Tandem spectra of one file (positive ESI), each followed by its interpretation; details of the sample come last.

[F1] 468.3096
104.1068[235][C5H14NO+] 125.0002[78][C2H6O4P+] 184.0735[999] 185.0737[46] 285.2422[53][C17H33O3+ loss of C5H14NO4P] 450.3018[41] 468.3073[173][precursor]
Which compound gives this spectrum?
Lipid: LPC 14:0 (C22H46NO7P, [M+H]+). The spectrum gives chain length, not branching or attachment site. It comes off at 384 s.

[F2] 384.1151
136.0621[131][C5H6N5+ protonated adenine] 162.0771[180][C7H8N5+] 188.0567[118][C8H6N5O+ loss of C6H12O7] 192.0515[122][C7H6N5O2+ loss of C7H12O6] 206.0674[97][C8H8N5O2+ loss of C6H10O6] 234.0620[147][C9H8N5O3+ loss of C5H10O5] 252.0725[999][C9H10N5O4+ (piece *n1cnc2c(NC(CC(=O)O)C(=O)O)ncnc21)] 253.0757[115]
Identity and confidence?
[M+H]+ of S-N6-succinyladenosine (C14H17N5O8); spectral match. O=C(O)CC(Nc1ncnc2c1ncn2C1OC(CO)C(O)C1O)C(=O)O. Belongs to Nucleosides, nucleotides, and analogues / Purine nucleosides. It comes off at 36 s.

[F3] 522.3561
104.1071[195][C5H14NO+] 124.9995[60][C2H6O4P+] 184.0733[999] 185.0766[65] 504.3430[40][C26H51NO6P+ loss of H2O] 522.3560[245][precursor]
Annotation?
Lipid: LPC 18:1 (C26H52NO7P, [M+H]+). The chain is known only by its carbons and double bonds. It comes off at 430 s.

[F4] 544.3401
104.1069[213][C5H14NO+] 124.9995[55][C2H6O4P+] 184.0731[999] 185.0760[62] 526.3297[52][C28H49NO6P+ loss of H2O] 544.3395[280][precursor]
Which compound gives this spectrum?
[M+H]+ of LPC 20:4, C28H50NO7P (rule-based lipid annotation). It comes off at 409 s.

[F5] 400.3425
85.0290[787][C4H5O2+] 144.1018[183][C7H14NO2+] 239.2355[63] 283.2629[42][C18H35O2+ loss of C5H11NO2] 341.2689[252][C20H37O4+ loss of C3H9N] 342.2682[32] 400.3429[999][precursor]
Identity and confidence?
Composition C23H46NO4+; not identified further. Likely class: Fatty Acyls. Confidence 1.00. It comes off at 443 s.

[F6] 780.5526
86.0961[89][C5H12N+] 146.9811[373][C2H5NaO4P+] 184.0735[999] 373.2101[56][C17H35NaO5P+] 575.4990[140][C35H68NaO4+] 597.4922[203] 598.4880[97] 721.4791[327][C39H71NaO8P+ loss of C3H9N] 722.4857[79] 780.5486[459][precursor]
Annotation?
Composition C42H80NNaO8P+; not identified further. Likely class: Glycerophospholipids. Confidence 0.99. It comes off at 508 s.

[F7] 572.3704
104.1075[221][C5H14NO+] 184.0731[999] 258.1041[44] 264.2715[75] 572.3684[207][precursor]
What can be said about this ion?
[M+H]+ of LPC 22:4, C30H54NO7P (rule-based lipid annotation). The chain is known only by its carbons and double bonds. It comes off at 439 s.

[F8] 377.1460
129.1024[42] 172.0879[140][C12H12O+•] 198.0675[43] 200.0799[57] 216.0764[154] 243.0875[999][C12H11N4O2+ loss of C5H10O4] 244.0908[171] 359.1356[57][C17H19N4O5+ loss of H2O] 377.1457[415][precursor]
What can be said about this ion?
Level 3: C17H20N4O6 | [M+H]+ | Riboflavin or isomer | Cc1cc2nc3c(=O)[nH]c(=O)nc-3n(CC(O)C(O)C(O)CO)c2cc1C. Class: Organoheterocyclic compounds / Pteridines and derivatives. It comes off at 197 s.

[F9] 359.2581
119.0869[196] 159.1186[181] 171.1168[322][C13H15+ loss of C10H20O3] 185.1317[235][C14H17+ loss of C9H18O3] 199.1497[236] 213.1621[267] 254.2031[176][C19H26+•] 281.2271[236][C21H29+ loss of C2H6O3] 341.2473[999][C23H33O2+ loss of H2O] 342.2520[277]
Identity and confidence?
Composition C23H35O3+; not identified further. This ion alone may not settle the call. Confidence 0.91. It comes off at 323 s.

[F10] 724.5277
184.0721[131] 335.2573[136][C21H35O3+] 337.2749[999][C21H37O3+] 338.2786[184] 339.2846[42] 388.2622[107] 583.5090[163][C39H67O3+ loss of C2H8NO4P] 584.5093[41]
Best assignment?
Composition C41H75NO7P+; not identified further. Likely class: Glycerophospholipids. Confidence 0.99. It comes off at 530 s.

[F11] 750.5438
184.0736[999] 361.2732[600][C23H37O3+] 362.2780[161] 363.2852[111] 387.2894[404][C25H39O3+] 388.2943[108] 390.2766[112][C20H41NO4P+] 609.5233[112][C41H69O3+ loss of C2H8NO4P] 610.5290[75][C37H73NO3P+ loss of C6H4O4] 747.5094[82]
Which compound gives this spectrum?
Composition C43H77NO7P+; not identified further. Likely class: Glycerophospholipids. Confidence 0.99. It comes off at 568 s.

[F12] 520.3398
104.1068[144][C5H14NO+] 124.9995[49][C2H6O4P+] 184.0732[999] 185.0765[61] 520.3393[137][precursor]
Best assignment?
Fragments are those of a lysophosphatidylcholine. Mass fits LPC 18:2, C26H50NO7P, as [M+H]+. It comes off at 410 s.

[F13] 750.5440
146.9830[66] 184.0728[999] 361.2727[450][C23H37O3+] 362.2752[124] 363.2895[349][C23H39O3+] 387.2882[135][C25H39O3+] 390.2780[67] 609.5248[109][C41H69O3+ loss of C2H8NO4P] 610.5263[78] 747.5168[70]
Which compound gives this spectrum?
Composition C43H77NO7P+; not identified further. Likely class: Glycerophospholipids. Confidence 0.99. It comes off at 560 s.

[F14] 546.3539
104.1082[170] 146.9829[94] 341.3050[136][C21H41O3+] 487.2793[999][C23H45NaO7P+ loss of C3H9N] 488.2833[231] 489.2937[59] 546.3561[202][precursor]
What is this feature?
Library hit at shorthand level: LPC 18:0 | C26H54NO7P | [M+Na]+. (lysophosphatidylcholine). It comes off at 458 s.

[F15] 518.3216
104.1066[273][C5H14NO+] 146.9814[137][C2H5NaO4P+] 184.0728[72] 313.2741[144][C19H37O3+] 314.2788[43] 459.2480[999][C21H41NaO7P+ loss of C3H9N] 460.2506[263] 461.2506[51] 478.3270[53] 518.3207[181][precursor]
Annotation?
Level 3: C24H50NO7P | [M+Na]+ | LPC 16:0 or isomer. (lysophosphatidylcholine). It comes off at 420 s.

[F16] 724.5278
121.1015[59][C9H13+] 184.0732[508] 203.1792[98][C15H23+] 266.2845[101][C18H36N+] 279.2681[141][C19H35O+] 337.2736[55][C21H37O3+] 361.2737[999][C23H37O3+] 362.2768[266] 364.2614[211] 583.5080[113][C39H67O3+ loss of C2H8NO4P]
Annotation?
Composition C41H75NO7P+; not identified further. Likely class: Glycerophospholipids. Confidence 1.00. It comes off at 564 s.

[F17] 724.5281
161.1329[75][C12H17+] 184.0733[290] 263.2339[60] 335.2570[262][C21H35O3+] 336.2622[61] 337.2739[999][C21H37O3+] 338.2771[248] 388.2613[141] 583.5048[115] 584.5165[117][C35H71NO3P+ loss of C6H4O4]
What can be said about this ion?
Composition C41H75NO7P+; not identified further. Likely class: Glycerophospholipids. Confidence 0.98. It comes off at 522 s.

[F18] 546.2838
95.0881[67] 119.0820[96] 129.0522[136] 131.0890[75] 133.1015[62][C10H13+] 173.0203[105][C3H10O6P+] 184.0738[88] 203.1813[104] 361.2736[999][C23H37O3+ loss of C3H8NO6P] 362.2794[231]
Which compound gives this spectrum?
Composition C26H45NO9P+; not identified further. Likely class: Glycerophospholipids. Confidence 0.99. It comes off at 396 s.

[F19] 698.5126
184.0717[302] 279.2654[152] 335.2602[967][C24H33N+•] 336.2592[193] 337.2726[999][C21H37O3+] 338.2780[156] 362.2469[161][C25H32NO+] 364.2678[141] 369.2117[157] 557.4953[174]
What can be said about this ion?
Composition C39H73NO7P+; not identified further. Likely class: Glycerophospholipids. Confidence 0.97. It comes off at 529 s.

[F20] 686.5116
135.1156[48] 184.0732[234] 252.2713[48] 263.2361[47][C18H31O+] 265.2509[101] 266.2562[44] 337.2737[999][C21H37O3+] 338.2763[232] 350.2460[151] 545.4937[99][C36H65O3+ loss of C2H8NO4P]
Which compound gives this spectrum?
Composition C38H73NO7P+; not identified further. Likely class: Glycerophospholipids. Confidence 0.97. It comes off at 545 s.

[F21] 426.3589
85.0287[585][C4H5O2+] 86.0301[27] 144.1023[81][C7H14NO2+] 149.1341[27] 247.2465[27] 265.2502[27] 353.1986[37] 367.2855[97][C22H39O4+ loss of C3H9N] 368.2857[30] 426.3584[999][precursor]
What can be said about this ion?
acylcarnitine; CAR 18:1; C25H47NO4; [M+H]+. It comes off at 453 s.

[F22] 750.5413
184.0726[999] 361.2743[431][C23H37O3+] 362.2775[65] 363.2880[252][C23H39O3+] 364.2912[73] 385.2762[94] 387.2880[80][C25H39O3+] 609.5264[82][C41H69O3+ loss of C2H8NO4P] 709.3824[58] 748.5207[60]
What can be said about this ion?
Composition C43H77NO7P+; not identified further. Likely class: Glycerophospholipids. Confidence 0.95. It comes off at 558 s.

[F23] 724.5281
95.0860[52][C7H11+] 184.0731[463] 203.1793[116][C15H23+] 266.2839[99][C18H36N+] 279.2685[153][C19H35O+] 337.2737[75][C21H37O3+] 361.2736[999][C23H37O3+] 362.2767[268] 364.2614[232] 583.5082[127][C39H67O3+ loss of C2H8NO4P]
Identity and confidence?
Composition C41H75NO7P+; not identified further. Likely class: Glycerophospholipids. Confidence 1.00. It comes off at 562 s.

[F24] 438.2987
155.0109[80][C3H8O5P+] 266.2844[999][C18H36N+ loss of C3H9O6P] 267.2867[207] 284.2954[209][C18H38NO+ loss of C3H7O5P] 285.2989[57] 364.2611[85][C18H39NO4P+ loss of C3H6O2] 420.2898[44] 438.2982[98][precursor]
What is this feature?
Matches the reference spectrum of LPE O-16:1: C21H44NO6P, ion [M+H]+. (ether lysophosphatidylethanolamine). It comes off at 428 s.

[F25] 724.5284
184.0737[666] 203.1799[105][C15H23+] 279.2684[135][C19H35O+] 335.2588[226][C21H35O3+] 337.2739[292][C21H37O3+] 361.2742[999][C23H37O3+] 362.2772[234] 364.2624[230] 542.4902[92] 583.5101[151][C39H67O3+ loss of C2H8NO4P]
Best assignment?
Composition C41H75NO7P+; not identified further. Likely class: Glycerophospholipids. Confidence 1.00. It comes off at 559 s.

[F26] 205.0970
115.0541[177][C9H7+ loss of C2H6N2O2] 118.0648[811][C8H8N+ (piece *c1c[nH]c2ccccc12)] 130.0647[184][C9H8N+ indolylmethyl (quinolinium)] 132.0800[258][C9H10N+ (piece *Cc1c[nH]c2ccccc12)] 142.0648[212][C10H8N+ loss of CH5NO2] 143.0723[455][C10H9N+•] 144.0802[432][C10H10N+ loss of CH3NO2] 146.0598[999][C9H8NO+ loss of C2H5NO] 170.0593[149][C11H8NO+ loss of H2O + NH3] 188.0702[161][C11H10NO2+ loss of NH3]
Annotation?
Level 2: Tryptophan | C11H12N2O2 | [M+H]+ | NC(Cc1c[nH]c2ccccc12)C(=O)O. Class: Organoheterocyclic compounds > Indoles and derivatives. It comes off at 50 s.

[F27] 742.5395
184.0734[111] 263.2368[44][C18H31O+] 265.2525[56][C18H33O+] 306.2805[48] 601.5196[999][C39H69O4+ loss of C2H8NO4P] 602.5228[430] 603.5330[273][C39H71O4+ loss of C2H6NO4P] 604.5376[84]
What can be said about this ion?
Composition C41H77NO8P+; not identified further. Likely class: Glycerophospholipids. Confidence 0.99. It comes off at 564 s.

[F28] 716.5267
184.0732[999] 185.0756[79] 575.5043[318][C37H67O4+ loss of C2H8NO4P] 576.5074[143] 714.5452[79]
Identity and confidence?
Composition C39H75NO8P+; not identified further. Likely class: Glycerophospholipids. Confidence 1.00. It comes off at 568 s.

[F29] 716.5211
95.0851[61][C7H11+] 184.0746[837] 265.2509[49] 337.2756[129][C24H35N+•] 338.2766[85] 573.4874[53][C37H65O4+ loss of C2H10NO4P] 575.5052[999][C37H67O4+ loss of C2H8NO4P] 576.5100[407] 577.5040[130]
Identity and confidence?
Composition C39H75NO8P+; not identified further. Likely class: Glycerophospholipids. Confidence 1.00. It comes off at 554 s.

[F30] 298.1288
120.0806[483][C8H10N+ loss of C6H10O6] 131.0568[346] 132.0807[412][C9H10N+ loss of C5H10O6] 144.0805[177][C10H10N+ loss of C4H10O6] 156.0801[228][C11H10N+ loss of C3H10O6] 162.0909[210][C10H12NO+ loss of C4H8O5] 216.1024[253][C13H14NO2+ loss of CH6O4] 234.1124[999][C13H16NO3+ loss of CH2O2 + H2O] 262.1069[580][C14H16NO4+ loss of 2 H2O] 280.1190[217]
What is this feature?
C14H20NO6+; most likely C14H19NO6 as [M+H]+. No structure assigned. Likely class: Carboxylic acids and derivatives. Confidence 0.98. It comes off at 32 s.
Chance of each structure for C14H19NO6 [M+H]+: O=C(O)C(Cc1ccccc1)NCC1(O)OCC(O)C1O, p=28% | O=CC(NC(Cc1ccccc1)C(=O)O)C(O)C(O)CO (in silico), p=5% | O=C(O)C(Cc1ccccc1)N=CC(O)C(O)C(O)CO (in silico), p=3% | other, p=64%

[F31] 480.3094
155.0115[44] 308.2935[144][C20H38NO+ loss of C3H9O6P] 309.2975[42] 339.2883[999][C21H39O3+ loss of C2H8NO4P] 340.2944[253]
Which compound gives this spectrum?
[M+H]+ of LPE 18:1, C23H46NO7P (rule-based lipid annotation). It comes off at 427 s.

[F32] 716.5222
184.0728[464] 185.0760[42] 239.2375[53][C16H31O+] 306.2788[55][C20H36NO+] 337.2716[58] 575.5040[999][C37H67O4+ loss of C2H8NO4P] 576.5060[421] 577.5131[83]
Annotation?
Composition C39H75NO8P+; not identified further. Likely class: Glycerophospholipids. Confidence 1.00. It comes off at 558 s.

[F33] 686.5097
107.0843[74] 135.1179[61] 184.0731[641] 265.2547[88] 266.2604[77] 337.2729[999][C21H37O3+] 338.2750[164] 350.2444[156][C17H37NO4P+] 545.4918[114][C36H65O3+ loss of C2H8NO4P] 549.4929[76]
Best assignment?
Composition C38H73NO7P+; not identified further. Likely class: Glycerophospholipids. Confidence 0.97. It comes off at 539 s.

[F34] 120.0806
77.0389[234][C6H5+ loss of C2H5N] 91.0546[320][C7H7+ loss of CH3N] 95.0493[363] 102.0461[107][C8H6+•] 103.0549[999][C8H7+ loss of NH3] 104.0573[120] 105.0446[692] 106.0483[86] 118.0635[95] 120.0796[188][precursor]
Best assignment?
Composition C8H10N+; not identified further. Possibly formed in the source. Confidence 0.95. It comes off at 31 s.

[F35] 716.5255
95.0870[43] 184.0732[678] 337.2756[115][C24H35N+•] 338.2759[98] 573.4836[58] 575.5038[999][C37H67O4+ loss of C2H8NO4P] 576.5067[369] 577.5137[122]
What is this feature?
Composition C39H75NO8P+; not identified further. Likely class: Glycerophospholipids. Confidence 1.00. It comes off at 555 s.

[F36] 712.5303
184.0729[834] 306.2774[64][C20H36NO+] 335.2591[43][C21H35O3+] 337.2754[200][C24H35N+•] 338.2747[63] 363.2910[60] 575.5052[999][C37H67O4+ loss of C3H8NO3P] 576.5093[203]
Annotation?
ether phosphatidylcholine; PC O-32:4; C40H74NO7P; [M+H]+. It comes off at 558 s.

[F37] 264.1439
85.0283[100][C4H5O2+ loss of C7H17NO4] 86.0959[66][C5H12N+ loss of C6H10O6] 87.0326[74] 128.1074[137][C7H14NO+ loss of C4H8O5] 131.0578[295] 142.0323[100] 182.1173[290][C10H16NO2+ loss of CH6O4] 200.1288[999][C10H18NO3+ loss of CH2O2 + H2O] 201.1324[89] 228.1229[277][C11H18NO4+ loss of 2 H2O]
What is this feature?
C11H22NO6+; most likely C11H21NO6 as [M+H]+. No structure assigned. Likely class: Carboxylic acids and derivatives. Confidence 0.98. It comes off at 25 s.
Chance of each structure for C11H21NO6 [M+H]+: CC(C)CC(NCC(=O)C(O)C(O)CO)C(=O)O, p=19% | CC(C)CC(NCC1(O)OCC(O)C1O)C(=O)O (in silico), p=16% | other, p=65%

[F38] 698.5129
184.0719[220] 264.2653[78] 335.2584[592][C21H35O3+] 336.2655[97][C17H39NO3P+] 337.2730[999][C21H37O3+] 338.2782[262] 362.2430[105] 364.2639[67][C25H34NO+] 519.2653[106] 557.4960[168]
Best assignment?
Composition C39H73NO7P+; not identified further. Likely class: Glycerophospholipids. Confidence 0.97. It comes off at 497 s.

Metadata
Source given for the study: food metagenome
MS platform: maXis
Study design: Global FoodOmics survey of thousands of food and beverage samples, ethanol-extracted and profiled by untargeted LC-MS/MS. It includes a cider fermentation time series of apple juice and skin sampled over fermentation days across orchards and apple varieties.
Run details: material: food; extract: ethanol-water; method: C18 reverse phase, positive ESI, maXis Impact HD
Data set: GFOP - Food - Plate1-26;28
Keywords: Food, Global FoodOmics, GFOP, Beverage
